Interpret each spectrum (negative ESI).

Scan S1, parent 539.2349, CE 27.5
pk 59.0138 100.0 C2H3O2-
pk 61.9884 19.3
pk 71.0139 61.4 C3H3O2-
pk 73.0295 9.5 C3H5O2-
pk 83.0141 3.7
pk 85.0297 8.2 C4H5O2-
pk 87.0090 5.6 C3H3O3-
pk 89.0246 89.3 C3H5O3-
pk 99.0089 3.2
pk 101.0246 40.5 C4H5O3-
pk 113.0247 13.0 C5H5O3-
pk 119.0351 9.0 C4H7O4-
pk 125.0250 3.2
pk 131.0352 24.5 C5H7O4-
pk 133.0294 3.4
pk 135.0453 5.0 C8H7O2-
pk 138.0557 3.8
pk 146.0618 4.3
pk 149.0457 73.9 C5H9O5-
pk 150.0318 3.3
pk 161.0245 11.3 C9H5O3-
pk 161.0460 4.8 C6H9O5-
pk 165.0199 9.3 C8H5O4-
pk 179.0351 5.6 C9H7O4-
pk 180.0431 14.7 C9H8O4-•
pk 191.0556 17.0 C7H11O6-
pk 195.0667 28.2 C10H11O4-
pk 269.0455 6.0 C15H9O5-
pk 283.0248 3.9
pk 285.0423 6.0
pk 329.1311 5.4
pk 347.1736 3.7
pk 377.0855 5.4
pk 458.1152 5.2
pk 479.2120 16.2 C21H35O12-
pk 491.1933 5.1
Result: The ion is C23H39O14-. Estimated probability 0.98.

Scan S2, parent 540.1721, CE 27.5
pk 59.0139 28.1 C2H3O2-
pk 69.0346 3.9
pk 71.0138 24.1 C3H3O2-
pk 73.0294 5.6 C3H5O2-
pk 81.0346 4.0 C5H5O-
pk 83.0140 4.7 C4H3O2-
pk 85.0296 13.9 C4H5O2-
pk 87.0089 15.1 C3H3O3-
pk 89.0246 9.4 C3H5O3-
pk 95.0139 4.3 C5H3O2-
pk 97.0297 10.5 C5H5O2-
pk 99.0088 4.7 C4H3O3-
pk 101.0244 13.9 C4H5O3-
pk 113.0245 9.0 C5H5O3-
pk 119.0351 3.1
pk 123.0093 3.3
pk 125.0246 39.9 C6H5O3-
pk 128.0508 4.1 C9H6N-
pk 130.0664 51.2 C9H8N-
pk 139.0401 3.4
pk 143.0352 22.9 C6H7O4-
pk 146.0614 5.9 C9H8NO-
pk 161.0247 4.0 C9H5O3-
pk 161.0455 14.5 C6H9O5-
pk 174.0561 68.9 C10H8NO2-
pk 179.0567 5.0 C6H11O6-
pk 203.0561 6.0 C8H11O6-
pk 221.0669 6.0 C8H13O7-
pk 305.0872 14.2 C12H17O9-
pk 323.0984 100.0 C12H19O10-
pk 341.1085 6.0 C12H21O11-
pk 365.1083 4.7 C14H21O11-
pk 383.1195 5.7 C14H23O12-
pk 480.1509 7.9 C22H26NO11-
Result: Ion C24H30NO13-, likely [M-H]- of C24H31NO13; structure open. Estimated probability 0.82.

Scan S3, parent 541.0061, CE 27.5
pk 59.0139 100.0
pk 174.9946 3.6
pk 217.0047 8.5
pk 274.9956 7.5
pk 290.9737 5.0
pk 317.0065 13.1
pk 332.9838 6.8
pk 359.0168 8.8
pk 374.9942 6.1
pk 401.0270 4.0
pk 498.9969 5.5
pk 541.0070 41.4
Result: Unassigned.

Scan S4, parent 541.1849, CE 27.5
pk 190.0273 3.8
pk 243.0661 32.3 C14H11O4-
pk 257.0818 3.3
pk 311.1290 4.6 C19H19O4-
pk 328.1314 27.9
pk 343.1549 100.0
pk 344.1595 5.7
Result: Ion C26H34ClO10-, likely [M+Cl]- of C26H34O10; structure open. Estimated probability 0.98.

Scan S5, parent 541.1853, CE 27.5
pk 61.9884 5.2
pk 189.0195 5.6
pk 190.0274 5.5
pk 229.0509 3.1
pk 243.0665 4.2 C14H11O4-
pk 269.0822 14.3 C16H13O4-
pk 311.1291 7.2 C19H19O4-
pk 313.1084 5.2 C18H17O5-
pk 328.1318 24.5 C19H20O5-•
pk 343.1551 100.0 C20H23O5-
pk 344.1587 4.1
Result: Ion C26H34ClO10-, likely [M+Cl]- of C26H34O10; structure open. Estimated probability 0.96.

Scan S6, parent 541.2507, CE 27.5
pk 59.0139 71.0 C2H3O2-
pk 71.0139 49.0 C3H3O2-
pk 73.0296 11.2 C3H5O2-
pk 85.0296 9.2 C4H5O2-
pk 87.0089 5.7 C3H3O3-
pk 89.0245 59.8 C3H5O3-
pk 101.0246 25.8 C4H5O3-
pk 113.0245 9.1 C5H5O3-
pk 119.0351 5.9 C4H7O4-
pk 125.0246 6.4 C6H5O3-
pk 131.0352 25.7 C5H7O4-
pk 149.0457 26.1 C5H9O5-
pk 165.0558 3.2
pk 187.1343 3.6
pk 191.0559 11.1 C7H11O6-
pk 349.1871 10.2 C16H29O8-
pk 481.2299 100.0 C21H37O12-
pk 482.2320 6.5
Result: The ion is C23H41O14-. Estimated probability 1.00.

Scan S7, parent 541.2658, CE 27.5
pk 57.0343 3.4 C3H5O-
pk 59.0138 3.9 C2H3O2-
pk 69.0344 4.2 C4H5O-
pk 71.0501 4.1 C4H7O-
pk 81.0344 2.2 C5H5O-
pk 86.9503 2.3
pk 97.0296 3.4 C5H5O2-
pk 97.0661 3.3 C6H9O-
pk 99.0091 17.9 C4H3O3-
pk 123.0815 2.7 C8H11O-
pk 125.0973 7.7 C8H13O-
pk 161.0973 4.2 C11H13O-
pk 163.1129 8.2 C11H15O-
pk 179.1076 7.2 C11H15O2-
pk 181.1237 14.9 C11H17O2-
pk 197.1184 43.7 C11H17O3-
pk 199.1339 7.0 C11H19O3-
pk 207.1030 22.6 C12H15O3-
pk 225.1133 33.5 C12H17O4-
pk 241.1088 8.0 C12H17O5-
pk 243.1244 17.4 C12H19O5-
pk 315.1453 8.6 C15H23O7-
pk 317.1605 10.2 C15H25O7-
pk 541.2659 100.0 precursor
Result: Ion C27H41O11-, likely [M-H]- of C27H42O11; structure open. Estimated probability 0.96.

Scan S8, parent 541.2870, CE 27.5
pk 55.0188 2.7 C3H3O-
pk 57.0345 2.0 C3H5O-
pk 59.0138 26.3 C2H3O2-
pk 61.9883 1.5
pk 69.0345 0.9
pk 71.0139 24.4 C3H3O2-
pk 73.0295 9.3 C3H5O2-
pk 75.0090 1.3 C2H3O3-
pk 83.0140 4.5 C4H3O2-
pk 85.0296 14.9 C4H5O2-
pk 87.0089 2.3 C3H3O3-
pk 89.0245 7.2 C3H5O3-
pk 95.0141 2.9 C5H3O2-
pk 97.0292 0.9
pk 99.0089 3.5 C4H3O3-
pk 101.0245 22.5 C4H5O3-
pk 111.0089 5.7 C5H3O3-
pk 113.0245 10.1 C5H5O3-
pk 119.0348 1.6 C4H7O4-
pk 125.0241 0.9
pk 129.0197 1.6 C5H5O4-
pk 135.0451 1.0
pk 159.0300 3.2 C6H7O5-
pk 161.0459 3.6 C6H9O5-
pk 379.2336 13.7 C18H35O8-
pk 481.2289 1.6 C21H37O12-
pk 541.2870 100.0 precursor
Result: Ion C24H45O13-, likely [M+CH3COO]- of C22H42O11; structure open. Estimated probability 0.92.

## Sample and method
Source given for the study: Clematis chinensis
Instrument: Q Exactive
Dataset: Reference metabolome of Clematis chinensis, several tissues, redundant spectra removed
